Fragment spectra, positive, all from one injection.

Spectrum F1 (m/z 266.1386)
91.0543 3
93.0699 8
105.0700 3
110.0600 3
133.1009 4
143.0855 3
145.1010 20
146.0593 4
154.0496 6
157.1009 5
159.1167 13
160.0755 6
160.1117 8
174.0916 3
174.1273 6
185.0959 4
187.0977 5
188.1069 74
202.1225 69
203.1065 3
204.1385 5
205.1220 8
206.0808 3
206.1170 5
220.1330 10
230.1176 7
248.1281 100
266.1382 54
Composition C14H20NO4+; not identified further. Estimated probability 1.00. Eluted at 291 s.

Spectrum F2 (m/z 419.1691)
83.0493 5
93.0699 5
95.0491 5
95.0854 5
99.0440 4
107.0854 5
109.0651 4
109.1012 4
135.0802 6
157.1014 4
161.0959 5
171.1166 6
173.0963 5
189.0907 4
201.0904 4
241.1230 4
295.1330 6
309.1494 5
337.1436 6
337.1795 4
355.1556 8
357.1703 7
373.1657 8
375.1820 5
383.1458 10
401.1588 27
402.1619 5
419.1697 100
Assigned ions: 401.1588 C22H25O7+, 373.1657 C21H25O6+. Composition C22H27O8+; not identified further. Estimated probability 0.91. Eluted at 297 s.

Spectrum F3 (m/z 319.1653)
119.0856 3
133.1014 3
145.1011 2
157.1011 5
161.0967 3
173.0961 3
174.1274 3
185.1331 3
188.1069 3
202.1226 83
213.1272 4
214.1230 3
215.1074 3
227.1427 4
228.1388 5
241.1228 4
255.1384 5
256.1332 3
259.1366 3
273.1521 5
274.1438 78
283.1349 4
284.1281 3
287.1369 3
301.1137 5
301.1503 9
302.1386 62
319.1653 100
Ion formula probably C17H23N2O4+. Estimated probability 0.80. Eluted at 298 s.

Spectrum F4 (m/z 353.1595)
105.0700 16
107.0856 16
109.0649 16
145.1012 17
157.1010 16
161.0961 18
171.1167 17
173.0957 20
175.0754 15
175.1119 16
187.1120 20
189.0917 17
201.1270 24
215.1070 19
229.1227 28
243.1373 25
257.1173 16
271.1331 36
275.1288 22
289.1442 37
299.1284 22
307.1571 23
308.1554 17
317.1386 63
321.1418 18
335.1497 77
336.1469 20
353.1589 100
Peaks explained: 335.1497 C18H23O6+, 317.1386 C18H21O5+, 289.1442 C17H21O4+. C18H25O7+; most likely C18H24O7 as [M+H]+. No structure assigned. Estimated probability 0.92. Eluted at 301 s.
Structure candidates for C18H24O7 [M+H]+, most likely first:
CC1C(=O)OC2CC34C5CC(C(C)(C)C)C3C(O)OC4(C(=O)O5)C21O 8%
CC(O)C1OC(=O)CC2C1CC1OC(=O)C3(C)C(O)C4OC4C2(C)C13 (in silico) 7%
CC1C2OC3=C(C(=O)OC3(C)O)C(=O)C1(C)C1CCCCC1(O)C2O 6%
C=C(C)C1C2OC(=O)C1C1(O)C3OC3C3(CCC(C)(O)O3)C1(C)C2O 4%
something else 75%

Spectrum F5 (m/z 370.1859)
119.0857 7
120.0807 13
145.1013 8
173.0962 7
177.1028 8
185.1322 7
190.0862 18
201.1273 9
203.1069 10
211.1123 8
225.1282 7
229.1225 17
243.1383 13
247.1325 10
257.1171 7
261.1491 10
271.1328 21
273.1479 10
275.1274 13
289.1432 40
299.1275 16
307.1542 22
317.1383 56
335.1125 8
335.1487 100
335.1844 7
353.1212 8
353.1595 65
C18H28NO7+; most likely C18H24O7 as [M+NH4]+. No structure assigned. Estimated probability 0.97. Eluted at 306 s.

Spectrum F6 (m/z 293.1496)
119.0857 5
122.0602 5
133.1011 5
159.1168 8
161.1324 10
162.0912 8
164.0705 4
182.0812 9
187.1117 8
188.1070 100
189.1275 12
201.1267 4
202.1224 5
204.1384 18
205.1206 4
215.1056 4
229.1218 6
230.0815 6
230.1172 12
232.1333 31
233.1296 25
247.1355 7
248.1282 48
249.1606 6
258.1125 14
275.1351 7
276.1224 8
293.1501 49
C15H21N2O4+; most likely C15H20N2O4 as [M+H]+. No structure assigned. Estimated probability 0.82. Eluted at 306 s.

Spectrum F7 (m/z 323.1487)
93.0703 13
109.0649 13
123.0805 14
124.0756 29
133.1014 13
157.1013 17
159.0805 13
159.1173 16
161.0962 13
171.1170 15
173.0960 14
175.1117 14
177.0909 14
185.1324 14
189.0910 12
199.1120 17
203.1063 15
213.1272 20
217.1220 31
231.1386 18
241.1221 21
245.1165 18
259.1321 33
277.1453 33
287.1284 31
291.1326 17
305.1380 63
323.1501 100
C17H23O6+; most likely C17H22O6 as [M+H]+. No structure assigned. Estimated probability 0.91. Eluted at 307 s.
Structure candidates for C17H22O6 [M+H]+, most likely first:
CC1CC2OC(=O)C3(C)C2C(OC3(C)O)C2(C)C(=O)C3OC3C12 8%
CC1CCC23C4C(=O)OC2(OC2OC(=O)C4C2(C)C3(C)C)C1O 6%
Manginoid F, CC12CC34CC5(OC3(O1)C1(O)COC(C1)C4=O)C2CCC5(C)O 3%
something else 83%

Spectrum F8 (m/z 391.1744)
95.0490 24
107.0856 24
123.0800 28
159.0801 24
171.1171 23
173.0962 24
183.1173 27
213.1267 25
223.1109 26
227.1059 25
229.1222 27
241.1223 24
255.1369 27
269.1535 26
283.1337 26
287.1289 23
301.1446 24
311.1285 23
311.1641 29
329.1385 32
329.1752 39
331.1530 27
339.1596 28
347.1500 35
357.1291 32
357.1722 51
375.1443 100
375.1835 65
Composition C21H27O7+; not identified further. Estimated probability 0.95. Eluted at 310 s.

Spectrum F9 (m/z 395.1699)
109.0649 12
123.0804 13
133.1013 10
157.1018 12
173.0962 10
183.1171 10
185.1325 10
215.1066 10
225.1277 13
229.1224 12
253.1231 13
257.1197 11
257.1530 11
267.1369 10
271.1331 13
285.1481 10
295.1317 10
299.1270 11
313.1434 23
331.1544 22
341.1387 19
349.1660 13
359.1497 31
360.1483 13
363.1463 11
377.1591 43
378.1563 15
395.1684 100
Composition C20H27O8+; not identified further. Likely class: Prenol lipids. Estimated probability 1.00. Eluted at 311 s.

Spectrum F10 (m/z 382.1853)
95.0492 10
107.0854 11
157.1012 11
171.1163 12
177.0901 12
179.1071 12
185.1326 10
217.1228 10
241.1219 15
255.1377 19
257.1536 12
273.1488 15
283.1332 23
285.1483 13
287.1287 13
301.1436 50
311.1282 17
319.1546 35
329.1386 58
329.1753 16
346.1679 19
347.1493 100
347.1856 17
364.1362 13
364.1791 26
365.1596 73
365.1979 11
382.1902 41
Fragments: 365.1596 C19H25O7+, 347.1493 C19H23O6+, 329.1386 C19H21O5+, 301.1436 C18H21O4+. C19H28NO7+; most likely C19H24O7 as [M+NH4]+. No structure assigned. Estimated probability 0.93. Eluted at 313 s.

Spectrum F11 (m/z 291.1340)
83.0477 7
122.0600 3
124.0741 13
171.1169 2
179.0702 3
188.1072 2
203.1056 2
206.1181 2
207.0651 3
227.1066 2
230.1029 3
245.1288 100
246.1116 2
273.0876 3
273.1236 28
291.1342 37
C15H19N2O4+; most likely C15H18N2O4 as [M+H]+. No structure assigned. Estimated probability 0.85. Eluted at 314 s.

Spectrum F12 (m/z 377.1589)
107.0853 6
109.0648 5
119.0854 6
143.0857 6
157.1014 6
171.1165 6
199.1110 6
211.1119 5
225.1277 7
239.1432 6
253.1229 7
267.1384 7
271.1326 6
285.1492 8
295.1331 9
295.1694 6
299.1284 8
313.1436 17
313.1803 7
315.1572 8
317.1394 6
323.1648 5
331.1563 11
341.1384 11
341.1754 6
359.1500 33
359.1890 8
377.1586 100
Fragment formulas: 359.1500 C20H23O6+, 341.1384 C20H21O5+, 313.1436 C19H21O4+, 295.1331 C19H19O3+. Composition C20H25O7+; not identified further. Estimated probability 1.00. Eluted at 319 s.

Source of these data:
Source given for the study: environmental samples
Instrument: Q Exactive
Study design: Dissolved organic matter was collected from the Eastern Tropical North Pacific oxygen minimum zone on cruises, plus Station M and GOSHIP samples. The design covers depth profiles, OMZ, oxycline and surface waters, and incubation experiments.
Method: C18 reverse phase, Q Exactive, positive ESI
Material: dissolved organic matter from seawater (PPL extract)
Extract: solid phase extraction (PPL), methanol
Setting: oxycline
Title: Lab ETNP 2017 and 2018
MassIVE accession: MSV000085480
